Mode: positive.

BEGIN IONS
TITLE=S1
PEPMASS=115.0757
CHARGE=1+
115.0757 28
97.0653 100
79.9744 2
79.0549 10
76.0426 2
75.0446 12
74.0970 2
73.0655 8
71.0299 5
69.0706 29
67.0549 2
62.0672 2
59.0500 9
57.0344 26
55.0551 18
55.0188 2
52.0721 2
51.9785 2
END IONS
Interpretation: C6H11O2+; most likely C6H10O2 as [M+H]+. No structure assigned. Estimated probability 0.98. RT = 493 s.
Peak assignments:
115.0757: C6H11O2+ precursor
97.0653: C6H9O+ (H2O lost)
79.0549: C6H7+ (2 H2O lost)
75.0446: C3H7O2+ (C3H4 lost)
73.0655: C4H9O+ (C2H2O lost)
69.0706: C5H9+ (CH2O2 lost)
59.0500: C3H7O+ (C3H4O lost)
57.0344: C3H5O+ (C3H6O lost)
55.0551: C4H7+ (C2H4O2 lost)
Possible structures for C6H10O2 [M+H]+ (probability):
Hexane-2,5-dione, CC(=O)CCC(C)=O: 19%
4-hydroxyhex-4-en-2-one, CC=C(O)CC(C)=O: 8%
1-prop-1-en-2-yloxypropan-2-one, C=C(C)OCC(C)=O: 4%
something else: 69%

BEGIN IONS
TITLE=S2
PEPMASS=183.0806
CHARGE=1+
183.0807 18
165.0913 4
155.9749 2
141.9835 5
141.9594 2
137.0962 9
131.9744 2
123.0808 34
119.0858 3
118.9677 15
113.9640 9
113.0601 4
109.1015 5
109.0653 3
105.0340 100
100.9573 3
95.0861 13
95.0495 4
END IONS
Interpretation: C13H10O, seen as [M+H]+; assigned to Benzophenone, O=C(c1ccccc1)c1ccccc1. Likely class: Benzene and substituted derivatives. Estimated probability 0.94. RT = 497 s.
Peak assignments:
183.0807: C13H11O+ precursor
105.0340: C7H5O+ benzoyl
95.0495: C6H7O+ (C7H4 lost)
Possible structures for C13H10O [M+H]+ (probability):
Benzophenone, O=C(c1ccccc1)c1ccccc1: 94%
something else: 6%

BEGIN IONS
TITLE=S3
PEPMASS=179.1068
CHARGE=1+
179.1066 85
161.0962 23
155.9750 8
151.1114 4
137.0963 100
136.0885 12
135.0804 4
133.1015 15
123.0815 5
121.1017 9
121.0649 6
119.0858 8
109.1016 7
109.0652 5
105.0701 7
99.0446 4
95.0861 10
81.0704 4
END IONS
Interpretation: C11H15O2+; most likely C11H14O2 as [M+H]+. No structure assigned. Likely class: Organooxygen compounds. Estimated probability 0.84. RT = 498 s.
Peak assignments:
179.1066: C11H15O2+ precursor
161.0962: C11H13O+ (H2O lost)
151.1114: C10H15O+ (CO lost)
137.0963: C9H13O+ (C2H2O lost)
136.0885: C9H12O+•
133.1015: C10H13+ (CH2O2 lost)
123.0815: C8H11O+ (C3H4O lost)
121.1017: C9H13+ (C2H2O2 lost)
121.0649: C8H9O+ (C3H6O lost)
119.0858: C9H11+ (C2H4O2 lost)
109.1016: C8H13+ (C3H2O2 lost)
109.0652: C7H9O+ (C4H6O lost)
105.0701: C8H9+ (C3H6O2 lost)
99.0446: C5H7O2+ (C6H8 lost)
95.0861: C7H11+ (C4H4O2 lost)
81.0704: C6H9+ (C5H6O2 lost)
Possible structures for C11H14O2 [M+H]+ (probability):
3-acetyl-2,4,4-trimethylcyclohexa-2,5-dien-1-one, CC(=O)C1=C(C)C(=O)C=CC1(C)C: 16%
2,6-dimethyl-6-(2-oxopropyl)cyclohexa-2,4-dien-1-one, CC(=O)CC1(C)C=CC=C(C)C1=O: 10%
5-acetyl-4,6,6-trimethylcyclohexa-2,4-dien-1-one, CC(=O)C1=C(C)C=CC(=O)C1(C)C: 7%
something else: 67%

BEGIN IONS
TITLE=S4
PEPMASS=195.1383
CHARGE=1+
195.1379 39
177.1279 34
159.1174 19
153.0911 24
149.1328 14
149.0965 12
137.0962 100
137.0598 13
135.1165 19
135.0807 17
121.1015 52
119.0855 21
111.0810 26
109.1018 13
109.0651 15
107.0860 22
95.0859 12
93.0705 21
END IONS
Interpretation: The ion is C12H19O2+. Estimated probability 1.00. RT = 505 s.
Peak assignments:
195.1379: C12H19O2+ precursor
177.1279: C12H17O+ (H2O lost)
159.1174: C12H15+ (2 H2O lost)
153.0911: C9H13O2+ (C3H6 lost)
149.1328: C11H17+ (CH2O2 lost)
149.0965: C10H13O+ (C2H6O lost)
137.0962: C9H13O+ (C3H6O lost)
137.0598: C8H9O2+ (C4H10 lost)
135.1165: C10H15+ (C2H4O2 lost)
135.0807: C9H11O+ (C3H8O lost)
121.1015: C9H13+ (C3H6O2 lost)
119.0855: C9H11+ (C3H8O2 lost)
111.0810: C7H11O+ (C5H8O lost)
109.1018: C8H13+ (C4H6O2 lost)
109.0651: C7H9O+ (C5H10O lost)
107.0860: C8H11+ (C4H8O2 lost)
95.0859: C7H11+
93.0705: C7H9+
Possible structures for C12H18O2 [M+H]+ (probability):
3,4,4-trimethyl-5-(2-oxopropyl)cyclohex-2-en-1-one, CC(=O)CC1CC(=O)C=C(C)C1(C)C: 11%
7,7-dimethyl-1-(2-oxopropyl)bicyclo[2.2.1]heptan-2-one, CC(=O)CC12CCC(CC1=O)C2(C)C: 7%
something else: 82%

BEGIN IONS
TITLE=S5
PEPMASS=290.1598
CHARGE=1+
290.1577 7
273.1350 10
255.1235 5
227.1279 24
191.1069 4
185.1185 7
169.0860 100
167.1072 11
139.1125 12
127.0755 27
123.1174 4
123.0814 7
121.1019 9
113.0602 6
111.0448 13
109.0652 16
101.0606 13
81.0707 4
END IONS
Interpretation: C13H24NO6+; most likely C13H20O6 as [M+NH4]+. No structure assigned. Estimated probability 0.91. RT = 508 s.
Peak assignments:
290.1577: C13H24NO6+ precursor
255.1235: C13H19O5+ (H2O + NH3 lost)
227.1279: C12H19O4+ (CH5NO2 lost)
185.1185: C10H17O3+
169.0860: C9H13O3+
167.1072: C10H15O2+
139.1125: C9H15O+
127.0755: C7H11O2+
123.0814: C8H11O+
121.1019: C9H13+
113.0602: C6H9O2+
111.0448: C6H7O2+
109.0652: C7H9O+
101.0606: C5H9O2+
Possible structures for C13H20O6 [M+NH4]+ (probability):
6,8-dioxotridecanedioic acid, O=C(O)CCCCC(=O)CC(=O)CCCCC(=O)O: 5%
CCC1CC(=O)OC(C)CC(=O)OC(C)CC(=O)O1: 3%
CC(C)(CC(=O)CC(=O)CC(C)(C)C(=O)O)C(=O)O (in silico): 3%
something else: 89%

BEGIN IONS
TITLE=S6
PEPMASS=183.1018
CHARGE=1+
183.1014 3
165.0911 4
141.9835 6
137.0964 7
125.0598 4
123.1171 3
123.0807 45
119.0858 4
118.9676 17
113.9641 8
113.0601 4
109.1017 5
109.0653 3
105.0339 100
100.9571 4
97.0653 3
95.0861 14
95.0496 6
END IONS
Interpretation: C10H15O3+; most likely C10H14O3 as [M+H]+. No structure assigned. Estimated probability 0.75. RT = 509 s.
Peak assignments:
183.1014: C10H15O3+ precursor
137.0964: C9H13O+ (CH2O2 lost)
123.0807: C8H11O+ (C2H4O2 lost)
109.1017: C8H13+ (C2H2O3 lost)
105.0339: C7H5O+ (C3H10O2 lost)
95.0861: C7H11+ (C3H4O3 lost)
95.0496: C6H7O+ (C4H8O2 lost)

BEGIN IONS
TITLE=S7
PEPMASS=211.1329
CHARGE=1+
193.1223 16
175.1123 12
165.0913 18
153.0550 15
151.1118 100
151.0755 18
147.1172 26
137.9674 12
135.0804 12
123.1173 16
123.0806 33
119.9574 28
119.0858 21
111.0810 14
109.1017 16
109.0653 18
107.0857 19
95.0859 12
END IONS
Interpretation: The ion is C12H19O3+. Estimated probability 1.00. RT = 511 s.
Peak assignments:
193.1223: C12H17O2+ (H2O lost)
175.1123: C12H15O+ (2 H2O lost)
165.0913: C10H13O2+ (C2H6O lost)
153.0550: C8H9O3+ (C4H10 lost)
151.1118: C10H15O+ (C2H4O2 lost)
151.0755: C9H11O2+ (C3H8O lost)
147.1172: C11H15+ (CH2O2 + H2O lost)
135.0804: C9H11O+ (C3H8O2 lost)
123.1173: C9H15+ (C3H4O3 lost)
123.0806: C8H11O+ (C4H8O2 lost)
119.0858: C9H11+ (C3H8O3 lost)
111.0810: C7H11O+
109.1017: C8H13+
109.0653: C7H9O+
107.0857: C8H11+
95.0859: C7H11+

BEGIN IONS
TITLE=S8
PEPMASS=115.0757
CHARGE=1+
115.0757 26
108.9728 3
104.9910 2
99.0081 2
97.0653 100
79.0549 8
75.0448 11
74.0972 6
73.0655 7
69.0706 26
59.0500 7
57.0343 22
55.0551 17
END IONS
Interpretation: C6H11O2+; most likely C6H10O2 as [M+H]+. No structure assigned. Estimated probability 0.98. RT = 516 s.
Peak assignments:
115.0757: C6H11O2+ precursor
97.0653: C6H9O+ (H2O lost)
79.0549: C6H7+ (2 H2O lost)
75.0448: C3H7O2+ (C3H4 lost)
73.0655: C4H9O+ (C2H2O lost)
69.0706: C5H9+ (CH2O2 lost)
59.0500: C3H7O+ (C3H4O lost)
57.0343: C3H5O+ (C3H6O lost)
55.0551: C4H7+ (C2H4O2 lost)
Possible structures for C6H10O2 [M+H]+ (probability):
Hexane-2,5-dione, CC(=O)CCC(C)=O: 19%
4-hydroxyhex-4-en-2-one, CC=C(O)CC(C)=O: 8%
1-prop-1-en-2-yloxypropan-2-one, C=C(C)OCC(C)=O: 4%
something else: 69%

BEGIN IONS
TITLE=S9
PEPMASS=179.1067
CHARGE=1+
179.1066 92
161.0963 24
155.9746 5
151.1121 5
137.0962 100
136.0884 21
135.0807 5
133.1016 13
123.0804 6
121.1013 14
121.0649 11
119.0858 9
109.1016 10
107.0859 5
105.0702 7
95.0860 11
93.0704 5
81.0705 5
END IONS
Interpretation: C11H15O2+; most likely C11H14O2 as [M+H]+. No structure assigned. Likely class: Organooxygen compounds. Estimated probability 0.84. RT = 518 s.
Peak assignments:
179.1066: C11H15O2+ precursor
161.0963: C11H13O+ (H2O lost)
151.1121: C10H15O+ (CO lost)
137.0962: C9H13O+ (C2H2O lost)
136.0884: C9H12O+•
135.0807: C9H11O+ (C2H4O lost)
133.1016: C10H13+ (CH2O2 lost)
123.0804: C8H11O+ (C3H4O lost)
121.1013: C9H13+ (C2H2O2 lost)
121.0649: C8H9O+ (C3H6O lost)
119.0858: C9H11+ (C2H4O2 lost)
109.1016: C8H13+ (C3H2O2 lost)
107.0859: C8H11+ (C3H4O2 lost)
105.0702: C8H9+ (C3H6O2 lost)
95.0860: C7H11+ (C4H4O2 lost)
93.0704: C7H9+ (C4H6O2 lost)
81.0705: C6H9+ (C5H6O2 lost)
Possible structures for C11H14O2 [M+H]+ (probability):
3-acetyl-2,4,4-trimethylcyclohexa-2,5-dien-1-one, CC(=O)C1=C(C)C(=O)C=CC1(C)C: 16%
2,6-dimethyl-6-(2-oxopropyl)cyclohexa-2,4-dien-1-one, CC(=O)CC1(C)C=CC=C(C)C1=O: 10%
5-acetyl-4,6,6-trimethylcyclohexa-2,4-dien-1-one, CC(=O)C1=C(C)C=CC(=O)C1(C)C: 7%
something else: 67%

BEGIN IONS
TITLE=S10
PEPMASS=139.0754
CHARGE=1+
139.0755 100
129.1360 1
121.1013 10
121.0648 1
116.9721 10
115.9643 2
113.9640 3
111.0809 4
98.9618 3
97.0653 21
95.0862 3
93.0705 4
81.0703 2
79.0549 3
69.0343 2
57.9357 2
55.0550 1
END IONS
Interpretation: The ion is C8H11O2+. Estimated probability 1.00. RT = 520 s.
Peak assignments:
139.0755: C8H11O2+ precursor
121.0648: C8H9O+ (H2O lost)
111.0809: C7H11O+ (CO lost)
97.0653: C6H9O+ (C2H2O lost)
95.0862: C7H11+ (CO2 lost)
93.0705: C7H9+ (CH2O2 lost)
81.0703: C6H9+ (C2H2O2 lost)
79.0549: C6H7+ (C2H4O2 lost)
69.0343: C4H5O+ (C4H6O lost)
55.0550: C4H7+ (C4H4O2 lost)
Possible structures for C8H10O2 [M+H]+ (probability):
2-Acetyl-3,5-dimethylfuran, CC(=O)c1oc(C)cc1C: 9%
3-Acetyl-2,5-dimethylfuran, CC(=O)c1cc(C)oc1C: 7%
1-(4,5-dimethylfuran-2-yl)ethanone, CC(=O)c1cc(C)c(C)o1: 4%
[(E)-hex-2-en-4-ynyl] acetate, CC#CC=CCOC(C)=O: 3%
something else: 77%

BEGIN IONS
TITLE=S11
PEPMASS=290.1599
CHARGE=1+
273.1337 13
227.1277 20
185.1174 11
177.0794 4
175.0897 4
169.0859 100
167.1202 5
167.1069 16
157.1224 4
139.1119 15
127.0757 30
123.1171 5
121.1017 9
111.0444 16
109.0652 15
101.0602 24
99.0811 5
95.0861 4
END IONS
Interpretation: The ion is C13H24NO6+. Estimated probability 0.99. RT = 528 s.
Peak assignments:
273.1337: C13H21O6+ (NH3 lost)
227.1277: C12H19O4+ (CH5NO2 lost)
185.1174: C10H17O3+
169.0859: C9H13O3+
167.1069: C10H15O2+
157.1224: C9H17O2+
139.1119: C9H15O+
127.0757: C7H11O2+
123.1171: C9H15+
121.1017: C9H13+
111.0444: C6H7O2+
109.0652: C7H9O+
101.0602: C5H9O2+
99.0811: C6H11O+

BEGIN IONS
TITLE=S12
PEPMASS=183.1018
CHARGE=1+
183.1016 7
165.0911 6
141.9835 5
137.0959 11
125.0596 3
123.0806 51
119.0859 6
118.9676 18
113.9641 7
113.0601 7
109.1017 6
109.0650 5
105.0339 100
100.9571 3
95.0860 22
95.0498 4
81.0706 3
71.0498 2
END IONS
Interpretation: C10H15O3+; most likely C10H14O3 as [M+H]+. No structure assigned. Estimated probability 0.75. RT = 533 s.
Peak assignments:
183.1016: C10H15O3+ precursor
165.0911: C10H13O2+ (H2O lost)
137.0959: C9H13O+ (CH2O2 lost)
123.0806: C8H11O+ (C2H4O2 lost)
119.0859: C9H11+ (CH2O2 + H2O lost)
113.0601: C6H9O2+ (C4H6O lost)
109.1017: C8H13+ (C2H2O3 lost)
109.0650: C7H9O+ (C3H6O2 lost)
105.0339: C7H5O+ (C3H10O2 lost)
95.0860: C7H11+ (C3H4O3 lost)

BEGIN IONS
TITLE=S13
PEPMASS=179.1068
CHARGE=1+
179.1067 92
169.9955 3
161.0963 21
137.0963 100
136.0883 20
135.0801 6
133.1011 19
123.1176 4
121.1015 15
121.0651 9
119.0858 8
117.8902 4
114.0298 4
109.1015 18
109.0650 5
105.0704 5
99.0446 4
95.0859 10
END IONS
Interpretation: The ion is C11H15O2+. Likely class: Organooxygen compounds. Estimated probability 1.00. RT = 540 s.
Peak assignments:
179.1067: C11H15O2+ precursor
161.0963: C11H13O+ (H2O lost)
137.0963: C9H13O+ (C2H2O lost)
136.0883: C9H12O+•
135.0801: C9H11O+ (C2H4O lost)
133.1011: C10H13+ (CH2O2 lost)
123.1176: C9H15+ (C2O2 lost)
121.1015: C9H13+ (C2H2O2 lost)
121.0651: C8H9O+ (C3H6O lost)
119.0858: C9H11+ (C2H4O2 lost)
109.1015: C8H13+ (C3H2O2 lost)
109.0650: C7H9O+ (C4H6O lost)
105.0704: C8H9+ (C3H6O2 lost)
95.0859: C7H11+ (C4H4O2 lost)

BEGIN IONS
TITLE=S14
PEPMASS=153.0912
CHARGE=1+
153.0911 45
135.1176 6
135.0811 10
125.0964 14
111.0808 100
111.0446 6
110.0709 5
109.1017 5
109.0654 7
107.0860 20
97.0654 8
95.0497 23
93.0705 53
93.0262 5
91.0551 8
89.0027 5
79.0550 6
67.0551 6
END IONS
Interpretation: The ion is C9H13O2+. Estimated probability 1.00. RT = 541 s.
Peak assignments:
153.0911: C9H13O2+ precursor
135.0811: C9H11O+ (H2O lost)
125.0964: C8H13O+ (CO lost)
111.0808: C7H11O+ (C2H2O lost)
111.0446: C6H7O2+ (C3H6 lost)
109.1017: C8H13+ (CO2 lost)
109.0654: C7H9O+ (C2H4O lost)
107.0860: C8H11+ (CH2O2 lost)
97.0654: C6H9O+ (C3H4O lost)
95.0497: C6H7O+ (C3H6O lost)
93.0705: C7H9+ (C2H4O2 lost)
91.0551: C7H7+ (C2H6O2 lost)
79.0550: C6H7+ (C3H6O2 lost)
67.0551: C5H7+ (C4H6O2 lost)

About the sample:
Organism: Homo sapiens
MS platform: Q Exactive
Preparation in this study: Fecal extracts analysed by C18 reversed-phase UHPLC, positive polarity LC-MS/MS on a Q Exactive.
This injection: material: feces; time: day 01; method: C18 RP-UHPLC, positive LC-MS/MS, Q Exactive
Dataset: SEED - Hyperbaric Follow-Up Nov 2020
